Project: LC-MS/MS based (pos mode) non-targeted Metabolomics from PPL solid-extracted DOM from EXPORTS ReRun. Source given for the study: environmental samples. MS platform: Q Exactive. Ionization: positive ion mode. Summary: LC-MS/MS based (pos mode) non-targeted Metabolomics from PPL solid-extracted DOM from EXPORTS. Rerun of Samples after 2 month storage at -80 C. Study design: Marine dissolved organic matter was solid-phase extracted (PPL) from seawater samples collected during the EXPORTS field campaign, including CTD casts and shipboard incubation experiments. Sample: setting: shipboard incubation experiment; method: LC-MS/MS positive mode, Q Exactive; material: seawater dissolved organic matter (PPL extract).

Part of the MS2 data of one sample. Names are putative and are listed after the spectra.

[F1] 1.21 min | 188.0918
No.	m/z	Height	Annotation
1	56.0501	2
2	58.0658	2
3	60.0452	9	C2H6NO+ loss of C6H8O3
4	68.0500	3
5	69.0341	8	C4H5O+ loss of C4H9NO3
6	71.0497	2
7	72.0449	3
8	82.0291	2
9	82.0656	4	C5H8N+ loss of C3H6O4
10	83.0497	16	C5H7O+ loss of C3H7NO3
11	84.0450	25	C4H6NO+ loss of C4H8O3
12	85.0653	2
13	86.0605	17	C4H8NO+ loss of C4H6O3
14	87.0448	2
15	96.0447	12	C5H6NO+ loss of C3H8O3
16	97.0288	4	C5H5O2+ loss of C3H9NO2
17	98.0604	6	C5H8NO+ loss of C3H6O3
18	100.0758	4
19	101.0599	7	C5H9O2+ loss of C3H5NO2
20	110.0603	11	C6H8NO+ loss of C2H6O3
21	111.0444	39	C6H7O2+ loss of C2H7NO2
22	112.0758	2
23	114.0554	19	C5H8NO2+ loss of C3H6O2
24	126.0550	14	C6H8NO2+ loss of C2H6O2
25	128.0708	100	C6H10NO2+ loss of C2H4O2
26	129.0546	6	C6H9O3+ loss of C2H5NO
27	132.1013	3
28	142.0859	2
29	146.0813	32	C6H12NO3+ loss of C2H2O
30	149.0451	3
31	152.0704	3
32	156.0657	12	C7H10NO3+ loss of CH4O
33	160.0969	4
34	167.0558	8
35	170.0809	18	C8H12NO3+ loss of H2O
36	188.0913	8	C8H14NO4+ (precursor)
[F2] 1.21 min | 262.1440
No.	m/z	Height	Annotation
1	74.0969	1	C4H12N+ loss of C11H8O3
2	84.0444	1	C4H6NO+ loss of C11H14O2
3	87.0451	1	C4H7O2+ loss of C11H13NO
4	97.0285	1	C5H5O2+ loss of C10H15NO
5	98.0600	1	C5H8NO+ loss of C10H12O2
6	160.1116	1	C11H14N+ loss of C4H6O3
7	200.1426	2
8	202.0853	1
9	202.1220	2
10	216.1014	3	C13H14NO2+ loss of C2H6O
11	216.1383	2	C14H18NO+ loss of CH2O2
12	218.1173	2	C13H16NO2+ loss of C2H4O
13	234.1136	1	C13H16NO3+ loss of C2H4
14	244.0937	1
15	244.1330	3	C15H18NO2+ loss of H2O
16	253.9767	1
17	262.1433	100	C15H20NO3+ (precursor)
[F3] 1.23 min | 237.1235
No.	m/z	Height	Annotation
1	57.0705	2	C4H9+ loss of C8H8N2O3
2	72.9064	2
3	100.0244	2
4	105.0695	2	C8H9+ loss of C4H8N2O3
5	106.9533	2
6	107.0486	2	C7H7O+ loss of C5H10N2O2
7	107.0860	2	C8H11+ loss of C4H6N2O3
8	110.0597	2	C6H8NO+ loss of C6H9NO2
9	113.9636	6
10	115.0755	3	C6H11O2+ loss of C6H6N2O
11	115.9644	21
12	117.9906	3
13	121.1010	3	C9H13+ loss of C3H4N2O3
14	133.9744	6
15	135.0803	2	C9H11O+ loss of C3H6N2O2
16	136.0007	3
17	136.0767	3	C8H10NO+ loss of C4H7NO2
18	141.8898	2
19	175.1221	4
20	176.1066	4	C11H14NO+ loss of CH3NO2
21	177.0659	4	C9H9N2O2+ loss of C3H8O
22	177.1026	5	C10H13N2O+ loss of C2H4O2
23	178.0714	2
24	179.0816	2	C9H11N2O2+ loss of C3H6O
25	191.0824	4	C10H11N2O2+ loss of C2H6O
26	191.1180	8	C11H15N2O+ loss of CH2O2
27	192.1018	3	C11H14NO2+ loss of CH3NO
28	193.1333	2	C11H17N2O+ loss of CO2
29	195.1152	2
30	201.1031	4	C12H13N2O+ loss of 2 H2O
31	219.0755	7
32	219.1132	23	C12H15N2O2+ loss of H2O
33	220.0954	5
34	237.1241	100	C12H17N2O3+ (precursor)
[F4] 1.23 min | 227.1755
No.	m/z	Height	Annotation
1	55.0550	7	C4H7+ loss of C8H16N2O2
2	69.0341	2
3	70.0657	2
4	79.0130	1
5	82.0659	3
6	83.0859	6	C6H11+ loss of C6H12N2O2
7	84.0811	2
8	100.0760	10	C5H10NO+ loss of C7H13NO
9	100.1125	100	C6H14N+ loss of C6H9NO2
10	110.0600	3
11	111.0445	3
12	117.1387	2
13	124.0757	2
14	126.0551	2
15	127.0872	2
16	128.0703	4
17	137.0598	2
18	139.0872	2
19	142.0635	2
20	149.0598	2
21	164.0714	2
22	166.1227	2
23	181.0982	3
24	182.1176	3
25	185.0935	2
26	192.1015	2
27	209.0918	4
28	209.1296	3
29	209.1653	19	C12H21N2O+ loss of H2O
30	210.1127	15
31	212.9463	1
32	227.1754	46	C12H23N2O2+ (precursor)
[F5] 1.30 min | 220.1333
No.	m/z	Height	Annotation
1	50.0647	1
2	62.0207	1
3	72.0445	1	C3H6NO+ loss of C10H12O
4	84.0444	2	C4H6NO+ loss of C9H12O
5	87.0446	2	C4H7O2+ loss of C9H11N
6	88.0759	3	C4H10NO+ loss of C9H8O
7	96.0450	1	C5H6NO+ loss of C8H12O
8	126.0550	2	C6H8NO2+ loss of C7H10
9	128.0715	1	C6H10NO2+ loss of C7H8
10	132.1012	1	C6H14NO2+ loss of C7H4
11	148.0756	2	C9H10NO+ loss of C4H8O
12	160.0744	1
13	160.1123	2	C11H14N+ loss of C2H4O2
14	162.0910	2	C10H12NO+ loss of C3H6O
15	174.0899	1
16	174.1273	2	C12H16N+ loss of CH2O2
17	189.0644	1
18	192.1008	2
19	202.1222	4	C13H16NO+ loss of H2O
20	220.1328	100	C13H18NO2+ (precursor)
[F6] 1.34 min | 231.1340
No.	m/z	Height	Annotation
1	83.0496	2
2	86.0605	100	C4H8NO+ loss of C6H11NO3
3	86.0969	1
4	87.0447	3
5	100.0761	9	C5H10NO+ loss of C5H9NO3
6	101.0601	2
7	104.0708	2
8	111.0443	7	C6H7O2+ loss of C4H12N2O2
9	128.0706	12	C6H10NO2+ loss of C4H9NO2
10	129.0548	1
11	150.0913	12	C9H12NO+ loss of CH7NO3
12	152.1072	3
13	168.1022	2
14	178.0862	14	C10H12NO2+ loss of 2 H2O + NH3
15	186.1124	11	C9H16NO3+ loss of CH3NO
16	196.0967	4
17	214.1070	5	C10H16NO4+ loss of NH3
18	221.1141	1
[F7] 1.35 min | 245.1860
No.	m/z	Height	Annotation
1	55.0549	6	C4H7+ loss of C8H18N2O3
2	57.0706	2
3	66.0507	3
4	74.0971	7	C4H12N+ loss of C8H13NO3
5	83.0496	4
6	83.0858	8	C6H11+ loss of C6H14N2O3
7	86.0969	4	C5H12N+ loss of C7H13NO3
8	95.0495	3
9	98.0605	3
10	99.0437	4
11	100.1124	100	C6H14N+ loss of C6H11NO3
12	110.0601	4	C6H8NO+ loss of C6H17NO2
13	111.0443	4
14	117.1389	6	C6H17N2+ loss of C6H8O3
15	121.0647	3
16	128.0191	8
17	128.0710	5	C6H10NO2+ loss of C6H15NO
18	171.0807	3
19	198.9254	11
20	209.1646	13	C12H21N2O+ loss of 2 H2O
21	210.1485	3
22	216.9366	5
23	221.9425	3
24	227.1757	7	C12H23N2O2+ loss of H2O
25	245.1866	35	C12H25N2O3+ (precursor)
[F8] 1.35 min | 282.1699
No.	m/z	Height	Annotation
1	57.0706	4	C4H9+
2	74.0970	44	C4H12N+
3	81.0701	1
4	110.0605	2
5	124.0775	1
6	126.0549	2
7	134.0957	2
8	151.0748	2
9	162.0914	2	C10H12NO+ loss of C5H12O3
10	164.0701	1
11	178.0859	2	C10H12NO2+ loss of C5H12O2
12	190.0853	2
13	190.1227	1
14	192.1008	2
15	194.1168	2
16	204.0649	2
17	204.1011	1
18	208.0978	1
19	208.1334	3	C12H18NO2+ loss of C3H6O2
20	218.0820	3
21	222.1126	2	C12H16NO3+ loss of C3H8O
22	222.1491	3	C13H20NO2+ loss of C2H4O2
23	236.0921	3
24	236.1296	3
25	246.0763	2
26	264.0841	3
27	264.1262	4
28	264.1602	3	C15H22NO3+ loss of H2O
29	282.1701	100	C15H24NO4+ (precursor)
[F9] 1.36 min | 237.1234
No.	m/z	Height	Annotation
1	107.0491	3	C7H7O+ loss of C5H10N2O2
2	107.0855	4	C8H11+ loss of C4H6N2O3
3	109.9865	2
4	110.0604	3	C6H8NO+ loss of C6H9NO2
5	115.9643	19
6	119.0851	3	C9H11+ loss of C3H6N2O3
7	120.0811	4	C8H10N+ loss of C4H7NO3
8	133.9745	8
9	135.0800	3	C9H11O+ loss of C3H6N2O2
10	138.0547	6	C7H8NO2+ loss of C5H9NO
11	145.0637	3
12	146.0598	10	C9H8NO+ loss of C3H9NO2
13	149.0598	4	C9H9O2+ loss of C3H8N2O
14	164.0703	8	C9H10NO2+ loss of C3H7NO
15	174.0913	3	C11H12NO+ loss of CH5NO2
16	175.1234	4	C11H15N2+ loss of CH2O3
17	177.1027	6	C10H13N2O+ loss of C2H4O2
18	183.1172	3
19	187.0493	5
20	191.1179	8	C11H15N2O+ loss of CH2O2
21	192.1014	7	C11H14NO2+ loss of CH3NO
22	193.0962	5
23	201.0616	3
24	205.0603	8
25	205.0971	5	C11H13N2O2+ loss of CH4O
26	209.0942	4
27	210.0758	3
28	219.0774	16
29	219.1130	30	C12H15N2O2+ loss of H2O
30	219.1505	4
31	220.0953	4
32	237.1236	100	C12H17N2O3+ (precursor)
[F10] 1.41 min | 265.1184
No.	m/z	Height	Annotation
1	91.0546	2	C7H7+ loss of C6H10N2O4
2	109.9016	2
3	110.0603	4	C6H8NO+ loss of C7H9NO3
4	122.0600	2	C7H8NO+ loss of C6H9NO3
5	136.0758	2	C8H10NO+ loss of C5H7NO3
6	145.0652	2	C10H9O+ loss of C3H8N2O3
7	147.0806	2	C10H11O+ loss of C3H6N2O3
8	162.0906	3
9	164.0706	2	C9H10NO2+ loss of C4H7NO2
10	173.1075	6	C11H13N2+ loss of C2H4O4
11	174.1157	7	C11H14N2+•
12	175.1230	2	C11H15N2+ loss of C2H2O4
13	176.1075	3	C11H14NO+ loss of C2H3NO3
14	189.1023	3	C11H13N2O+ loss of C2H4O3
15	191.1186	9	C11H15N2O+ loss of C2H2O3
16	201.1032	2	C12H13N2O+ loss of CH2O2 + H2O
17	202.0856	3
18	203.1181	5	C12H15N2O+ loss of CH2O3
19	204.1024	3	C12H14NO2+ loss of CH3NO2
20	205.0979	2	C11H13N2O2+ loss of C2H4O2
21	205.1366	2
22	219.1131	21	C12H15N2O2+ loss of CH2O2
23	220.0961	4
24	221.0923	3	C11H13N2O3+ loss of C2H4O
25	221.1286	4	C12H17N2O2+ loss of CO2
26	221.8518	3
27	221.8730	3
28	229.0963	4
29	233.0921	6	C12H13N2O3+ loss of CH4O
30	233.1275	3
31	237.1230	6	C12H17N2O3+ loss of CO
32	241.8967	2
33	247.0780	3
34	247.1075	25	C13H15N2O3+ loss of H2O
35	247.1440	12
36	265.1192	100	C13H17N2O4+ (precursor)
[F11] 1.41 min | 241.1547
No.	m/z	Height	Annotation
1	84.0813	1
2	85.0653	45	C5H9O+ loss of C7H12N2O2
3	96.0812	100	C6H10N+ loss of C6H11NO3
4	97.0652	8	C6H9O+ loss of C6H12N2O2
5	100.0762	1
6	110.0606	1
7	113.1075	2
8	114.0917	2
9	124.0762	2
10	128.0711	1
11	181.0974	1
12	195.0797	1
13	196.1324	1
14	205.1337	3
15	222.0667	2
16	223.1093	1
17	223.1440	34	C12H19N2O2+ loss of H2O
18	224.1277	3
19	241.1547	39	C12H21N2O3+ (precursor)
[F12] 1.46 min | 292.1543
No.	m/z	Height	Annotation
1	73.0367	1
2	74.0971	2	C4H12N+
3	83.0497	2	C5H7O+
4	84.0813	3	C5H10N+
5	88.1021	1
6	89.9092	2
7	98.0607	2	C5H8NO+ loss of C11H14O3
8	105.0714	1
9	112.0759	1	C6H10NO+ loss of C10H12O3
10	122.0607	1	C7H8NO+ loss of C9H14O3
11	129.9075	1
12	186.0924	1	C12H12NO+ loss of C4H10O3
13	190.0864	2	C11H12NO2+ loss of C5H10O2
14	218.1181	2	C13H16NO2+ loss of C3H6O2
15	220.0976	1	C12H14NO3+ loss of C4H8O
16	221.0996	3
17	221.1252	3
18	228.1381	2	C15H18NO+ loss of CH2O2 + H2O
19	232.0974	3	C13H14NO3+ loss of C3H8O
20	246.1140	1	C14H16NO3+ loss of C2H6O
21	246.1487	2	C15H20NO2+ loss of CH2O2
22	247.1091	2
23	248.1294	2	C14H18NO3+ loss of C2H4O
24	264.0875	1
25	274.1124	3
26	274.1442	12	C16H20NO3+ loss of H2O
27	274.1781	2
28	275.1398	3
29	292.1549	100	C16H22NO4+ (precursor)

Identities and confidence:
F1 (188.0918): The ion is C8H14NO4+. Likely class: Organooxygen compounds.
F2 (262.1440): The ion is C15H20NO3+.
F3 (237.1235): The ion is C12H17N2O3+.
F4 (227.1755): The ion is C12H23N2O2+.
Structure candidates for C12H22N2O2 [M+H]+, most likely first: 1,8-diazacyclotetradecane-2,7-dione, O=C1CCCCC(=O)NCCCCCCN1 0.27; something else 0.73
F5 (220.1333): The ion is C13H18NO2+. Estimated probability 0.92.
F6 (231.1340): The ion is C10H19N2O4+. Likely class: Carboxylic acids and derivatives.
F7 (245.1860): Ion C12H25N2O3+, likely [M+H]+ of C12H24N2O3; structure open.
Structure candidates for C12H24N2O3 [M+H]+, most likely first: 6-(6-aminohexylamino)-6-oxohexanoic acid, NCCCCCCNC(=O)CCCCC(=O)O (in silico) 0.19; something else 0.81
F8 (282.1699): The ion is C15H24NO4+.
F9 (237.1234): The ion is C12H17N2O3+.
F10 (265.1184): The ion is C13H17N2O4+. Estimated probability 1.00.
F11 (241.1547): The ion is C12H21N2O3+. Estimated probability 1.00.
F12 (292.1543): The ion is C16H22NO4+. Estimated probability 0.98.
